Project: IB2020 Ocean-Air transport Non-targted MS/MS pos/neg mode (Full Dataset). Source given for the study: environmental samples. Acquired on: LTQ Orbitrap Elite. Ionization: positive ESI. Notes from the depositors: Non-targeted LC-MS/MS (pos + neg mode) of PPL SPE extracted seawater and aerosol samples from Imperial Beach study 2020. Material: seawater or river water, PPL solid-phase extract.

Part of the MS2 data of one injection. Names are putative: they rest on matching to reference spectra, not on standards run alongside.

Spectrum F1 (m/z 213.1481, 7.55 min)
83.0837 7
95.0847 3
97.0638 3
121.1004 11 C9H13+
125.0587 9 C7H9O2+
129.0537 4
135.1159 7 C10H15+
139.0744 9 C8H11O2+
139.1109 11 C9H15O+
149.1316 10 C11H17+
167.1419 6 C11H19O+
177.1262 8 C12H17O+
195.1368 100 C12H19O2+
213.1469 27 C12H21O3+ precursor
-> C12H21O3+; most likely C12H20O3 as [M+H]+. No structure assigned.
Chance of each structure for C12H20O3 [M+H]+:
5-hexyl-4-hydroxy-3,5-dimethylfuran-2-one, CCCCCCC1(C)OC(=O)C(C)=C1O: 0.05
Alkyldihydropyrone C, CCC(C)CCC1CC(O)=C(C)C(=O)O1: 0.05
something else: 0.90

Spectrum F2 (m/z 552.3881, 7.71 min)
156.1010 12 C8H14NO2+
236.1634 21 C14H22NO2+
292.1891 13 C17H26NO3+
310.1997 100 C17H28NO4+
311.2033 13
460.3381 3
478.3501 11 C28H48NO5+
516.3661 12 C31H50NO5+
534.3760 76 C31H52NO6+
535.3793 18
552.3865 85 C31H54NO7+ precursor
-> Best ion formula, uncertain: C31H54NO7+.

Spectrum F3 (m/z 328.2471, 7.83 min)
123.0797 4 C8H11O+
135.1161 5 C10H15+
140.1063 30 C8H14NO+
141.0902 8
158.1167 100 C8H16NO2+
159.1202 6
176.1272 81 C8H18NO3+
177.1306 6
310.2362 14 C18H32NO3+
328.2467 22 C18H34NO4+ precursor
-> [M+H]+ of C18H33NO4; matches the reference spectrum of CC(C)CC1NC(=O)CCCCCCCC(C)OC(=O)CC1O.

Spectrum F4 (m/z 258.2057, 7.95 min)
163.1472 15 C12H19+
173.1316 6 C13H17+
180.1737 12 C12H22N+
181.1577 12 C12H21O+
198.1842 6 C12H24NO+
208.1683 5 C13H22NO+
226.1790 100 C13H24NO2+
227.1630 4
-> C14H28NO3+; most likely C14H27NO3 as [M+H]+. No structure assigned. Likely class: Fatty Acyls.
Chance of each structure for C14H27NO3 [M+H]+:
COC(=O)CCCCCCCCCCCC(N)=O (in silico): 0.09
14-amino-14-oxotetradecanoic acid, NC(=O)CCCCCCCCCCCCC(=O)O (in silico): 0.03
something else: 0.88

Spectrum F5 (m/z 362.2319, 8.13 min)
88.0386 5 C3H6NO2+
135.1160 4 C10H15+
174.0904 24 C11H12NO+
175.0743 6 C11H11O2+
192.1010 98 C11H14NO2+
210.1115 100 C11H16NO3+
212.0901 4
344.2208 15 C21H30NO3+
362.2339 27 C21H32NO4+ precursor
-> C21H32NO4+; most likely C21H31NO4 as [M+H]+. No structure assigned.

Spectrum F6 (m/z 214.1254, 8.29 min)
57.0695 3 C4H9+ (piece *CCCC)
71.0850 8 C5H11+ (piece *CCCCC)
102.0001 74 C3H4NOS+
214.1251 100 C11H20NOS+ precursor
-> [M+H]+ of C11H19NOS: Octhilinone, CCCCCCCCn1sccc1=O.
Chance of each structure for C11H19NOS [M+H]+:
Octhilinone, CCCCCCCCn1sccc1=O: 0.97
something else: 0.03

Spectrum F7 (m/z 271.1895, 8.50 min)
57.0694 22 C4H9+
113.0589 6 C6H9O2+
141.0902 9 C8H13O2+
159.1007 7 C8H15O3+
197.1526 14 C12H21O2+
201.1111 8 C10H17O4+
215.1266 100 C11H19O4+
271.1883 52 C15H27O4+ precursor
-> C15H27O4+; most likely C15H26O4 as [M+H]+. No structure assigned.

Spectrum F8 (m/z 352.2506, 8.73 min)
95.0848 4 C7H11+
109.1004 4 C8H13+
124.0055 33 C2H6NO3S+
252.2671 9 C17H34N+
260.2075 5
334.2392 100 C17H36NO3S+
352.2531 10 C17H38NO4S+ precursor
-> C17H38NO4S+; most likely C17H37NO4S as [M+H]+. No structure assigned. Likely class: Organic sulfonic acids and derivatives.
Chance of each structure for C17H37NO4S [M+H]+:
Capnine, CC(C)CCCCCCCCCCCC(O)C(N)CS(=O)(=O)O: 0.30
CCCCCCCCCCCCCCC(O)C(N)CS(=O)(=O)O (in silico): 0.08
something else: 0.62

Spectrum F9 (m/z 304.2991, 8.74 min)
91.0536 6 C7H7+
212.2363 12 C14H30N+
213.2398 1
304.2984 100 C21H38N+ precursor
-> [M]+ of C21H38N: Benzododecinium, CCCCCCCCCCCC[N+](C)(C)Cc1ccccc1, or an isomer much like it. Likely class: Benzene and substituted derivatives.
Chance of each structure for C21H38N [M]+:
Benzododecinium, CCCCCCCCCCCC[N+](C)(C)Cc1ccccc1: 0.96
something else: 0.04

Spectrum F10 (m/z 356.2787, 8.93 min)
123.0796 3
140.1062 28 C8H14NO+
141.0902 5 C8H13O2+
158.1167 100 C8H16NO2+
176.1272 71 C8H18NO3+
338.2672 20 C20H36NO3+
356.2792 15 C20H38NO4+ precursor
-> The ion is C20H38NO4+.

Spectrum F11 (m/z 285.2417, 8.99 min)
57.0693 6 C4H9+
69.0691 3 C5H9+
71.0848 11 C5H11+
81.0692 6 C6H9+
83.0848 3 C6H11+
85.1003 10 C6H13+
95.0847 12 C7H11+
97.1005 4 C7H13+
103.0743 4 C5H11O2+
109.1004 9 C8H13+
111.1159 4 C8H15+
123.1160 6 C9H15+
137.1320 3 C10H17+
211.2044 7 C14H27O+
229.2147 10 C14H29O2+
243.1363 3
267.1735 3
285.2409 100 C17H33O3+ precursor
-> The ion is C17H33O3+.

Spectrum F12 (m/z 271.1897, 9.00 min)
57.0693 23 C4H9+
113.0588 6 C6H9O2+
141.0901 8 C8H13O2+
159.1006 7 C8H15O3+
197.1524 13 C12H21O2+
201.1109 8 C10H17O4+
215.1265 100 C11H19O4+
271.1886 54 C15H27O4+ precursor
-> C15H27O4+; most likely C15H26O4 as [M+H]+. No structure assigned.

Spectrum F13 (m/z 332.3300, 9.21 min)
58.0646 1 C3H8N+
91.0535 7 C7H7+
119.0846 1 C9H11+
240.2672 12 C16H34N+
241.2704 2
332.3290 100 C23H42N+ precursor
-> The ion is C23H42N+. Likely class: Benzene and substituted derivatives.

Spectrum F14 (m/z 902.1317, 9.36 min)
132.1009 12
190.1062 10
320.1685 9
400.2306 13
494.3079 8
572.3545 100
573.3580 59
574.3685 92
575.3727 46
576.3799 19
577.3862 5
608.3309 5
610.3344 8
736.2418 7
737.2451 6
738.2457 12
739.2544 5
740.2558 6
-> Unknown.

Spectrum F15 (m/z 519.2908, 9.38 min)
109.0998 1
277.1751 1 C15H26NaO3+
285.1434 1
291.1167 1
303.1551 2 C16H24NaO4+
367.2533 1
375.1757 2 C19H28NaO6+
393.1864 6 C19H30NaO7+
411.2447 1
415.2046 1
429.2586 16 C24H38NaO5+
483.2680 1
501.2792 13 C27H42NaO7+
519.2891 100 C27H44NaO8+ precursor
-> C27H44NaO8+; most likely C27H44O8 as [M+Na]+. No structure assigned.

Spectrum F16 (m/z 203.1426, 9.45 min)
157.1001 1 C12H13+
161.0952 13 C11H13O+
161.1312 1 C12H17+
170.1079 1
175.1107 3 C12H15O+
185.1315 8 C14H17+
203.1418 100 C14H19O+ precursor
-> The ion is C14H19O+.

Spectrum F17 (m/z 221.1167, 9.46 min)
137.0589 2 C8H9O2+
161.0954 2 C11H13O+
165.0537 49 C9H9O3+
175.1109 2
179.1057 36 C11H15O2+
193.1212 3 C12H17O2+
203.1055 8 C13H15O2+
215.0480 1
221.1157 100 C13H17O3+ precursor
-> The ion is C13H17O3+.

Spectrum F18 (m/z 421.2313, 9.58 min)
146.9810 38 C2H5NaO4P+
203.0434 11 C6H13NaO4P+
221.0538 17 C6H15NaO5P+
321.1421 76 C12H27NaO6P+
322.1454 9
421.2304 100 C18H39NaO7P+ precursor
-> C18H39NaO7P+; most likely C18H39O7P as [M+Na]+. No structure assigned. Likely class: Organic phosphoric acids and derivatives.
Chance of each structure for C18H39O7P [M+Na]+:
Tri(butoxyethyl)phosphate, CCCCOCCOP(=O)(OCCOCCCC)OCCOCCCC: 0.17
something else: 0.83

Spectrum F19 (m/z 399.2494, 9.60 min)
55.0542 6
57.0693 11 C4H9+
71.0853 4
83.0848 19 C6H11+
89.0592 7
98.9833 11 H4O4P+
101.0952 31 C6H13O+
124.9991 11 C2H6O4P+
125.0954 4
133.0853 7
143.0092 24 C2H8O5P+
169.0252 5
189.1261 4
199.0718 100 C6H16O5P+
231.0614 7
243.0981 6 C8H20O6P+
296.2924 11
299.1610 14
-> [M+H]+ of C18H39O7P. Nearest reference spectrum Tri(butoxyethyl)phosphate, O(CCOCCCC)P(=O)(OCCOCCCC)OCCOCCCC; the fit is partial, so an isomer is as likely. Class: Organic acids and derivatives > Organic phosphoric acids and derivatives.

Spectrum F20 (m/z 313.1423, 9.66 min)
57.0693 55 C4H9+
71.0848 76 C5H11+
81.0691 51 C6H9+
83.0848 49 C6H11+
85.1003 98 C6H13+
95.0847 100 C7H11+
97.1002 43 C7H13+
109.1003 61 C8H13+
123.1159 27 C9H15+
137.1308 23
218.1285 30 C14H18O2+•
239.2353 38
257.2455 51
267.1726 18
285.1465 22 C18H21O3+
295.1657 31
295.2027 19
313.1452 81
-> The ion is C19H21O4+.

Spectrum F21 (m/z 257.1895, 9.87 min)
121.1003 2 C9H13+
123.0797 6 C8H11O+
131.0848 2 C10H11+
133.1003 2 C10H13+
135.1160 11 C10H15+
145.1005 2 C11H13+
159.1158 2 C12H15+
161.1317 5 C12H17+
171.1159 5 C13H15+
173.0956 2 C12H13O+
173.1316 16 C13H17+
187.1109 2 C13H15O+
187.1472 5 C14H19+
201.1264 4 C14H17O+
215.1783 10 C16H23+
229.1938 6 C17H25+
239.1780 3 C18H23+
257.1886 100 C18H25O+ precursor
-> The ion is C18H25O+.

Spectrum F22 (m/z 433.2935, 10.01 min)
83.0487 10 C5H7O+
93.0692 5 C7H9+
95.0850 6 C7H11+
97.0639 6 C6H9O+
107.0849 6 C8H11+
109.1006 8 C8H13+
121.1006 6 C9H13+
123.1158 6 C9H15+
125.0590 9 C7H9O2+
133.1010 6 C10H13+
135.0800 6 C9H11O+
135.1161 10 C10H15+
143.0693 100 C7H11O3+
161.1321 6 C12H17+
175.1472 6 C13H19+
199.1466 5 C15H19+
217.1575 5 C15H21O+
415.2682 9
-> The ion is C26H41O5+.

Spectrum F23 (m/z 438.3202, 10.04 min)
121.1003 25 C9H13+
135.1159 29 C10H15+
149.0952 23 C10H13O+
149.1316 19 C11H17+
153.1264 46 C10H17O+
161.1314 41 C12H17+
199.1473 20 C15H19+
203.1417 23 C14H19O+
283.2400 32
318.2761 46 C21H36NO+
325.2509 37 C23H33O+
343.2610 100 C23H35O2+
360.2867 50 C23H38NO2+
361.2715 57 C23H37O3+
378.2974 83 C23H40NO3+
379.2810 28 C23H39O4+
402.2965 57 C25H40NO3+
420.3072 60 C25H42NO4+
-> The ion is C25H44NO5+.

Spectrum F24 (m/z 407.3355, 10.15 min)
57.0694 9 C4H9+
71.0849 20 C5H11+
85.1004 17 C6H13+
89.0589 100
97.1004 3 C7H13+
107.0695 7
130.0855 4
133.0851 63
151.0957 6 C6H15O4+
177.1113 9
195.1216 4 C8H19O5+
239.1479 5 C10H23O6+
-> C22H46O6, seen as [M+H]+. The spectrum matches Laureth-5, CCCCCCCCCCCCOCCOCCOCCOCCOCCO (MSI level 2). Chain, branch and double-bond positions are not determined. (Organooxygen compounds)

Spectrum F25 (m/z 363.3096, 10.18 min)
57.0694 10 C4H9+
71.0850 19 C5H11+
85.1005 18 C6H13+
89.0590 100
107.0695 12 C4H11O3+
130.0854 5
133.0851 56
151.0957 11 C6H15O4+
177.1113 8
195.1217 20 C8H19O5+
-> Level 2: 3,6,9,12-Tetraoxatetracosan-1-ol | C20H42O5 | [M+H]+ | CCCCCCCCCCCCOCCOCCOCCOCCO Chain, branch and double-bond positions are not determined.

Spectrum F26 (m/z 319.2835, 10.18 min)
57.0693 11 C4H9+
71.0849 20 C5H11+
85.1005 19 C6H13+
89.0590 100
107.0695 11 C4H11O3+
130.0857 5
133.0851 24
151.0956 35 C6H15O4+
-> C18H38O4, seen as [M+H]+. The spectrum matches Triethylene Glycol Monododecyl Ether, CCCCCCCCCCCCOCCOCCOCCO (MSI level 2). The spectrum does not place double bonds or branches.

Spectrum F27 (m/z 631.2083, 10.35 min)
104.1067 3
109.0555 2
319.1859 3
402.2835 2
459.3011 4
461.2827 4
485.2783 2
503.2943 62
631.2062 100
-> Not annotated.

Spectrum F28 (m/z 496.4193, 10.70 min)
57.0692 7 C4H9+
71.0848 18 C5H11+
73.0640 4 C4H9O+
83.0848 3
85.1004 16 C6H13+
86.0956 5
89.0589 100
97.1004 5 C7H13+
107.0694 8 C4H11O3+
111.1163 4
130.0854 4
133.0849 88
151.0956 4
177.1108 22
195.1215 4 C8H19O5+
239.1474 4
283.1732 11 C12H27O7+
437.2813 11
-> C26H58NO7+; most likely C26H54O7 as [M+NH4]+. No structure assigned. Likely class: Organooxygen compounds.
Chance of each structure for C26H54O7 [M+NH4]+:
3,6,9,12,15,18-Hexaoxadotriacontan-1-ol, CCCCCCCCCCCCCCOCCOCCOCCOCCOCCOCCO: 0.56
something else: 0.44

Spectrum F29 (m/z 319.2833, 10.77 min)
57.0700 10 C4H9+
71.0849 19 C5H11+
85.1005 18 C6H13+
89.0590 100
107.0695 11 C4H11O3+
130.0854 5
133.0850 23
151.0956 35 C6H15O4+
-> Level 2: Triethylene Glycol Monododecyl Ether | C18H38O4 | [M+H]+ | CCCCCCCCCCCCOCCOCCOCCO The spectrum does not place double bonds or branches.
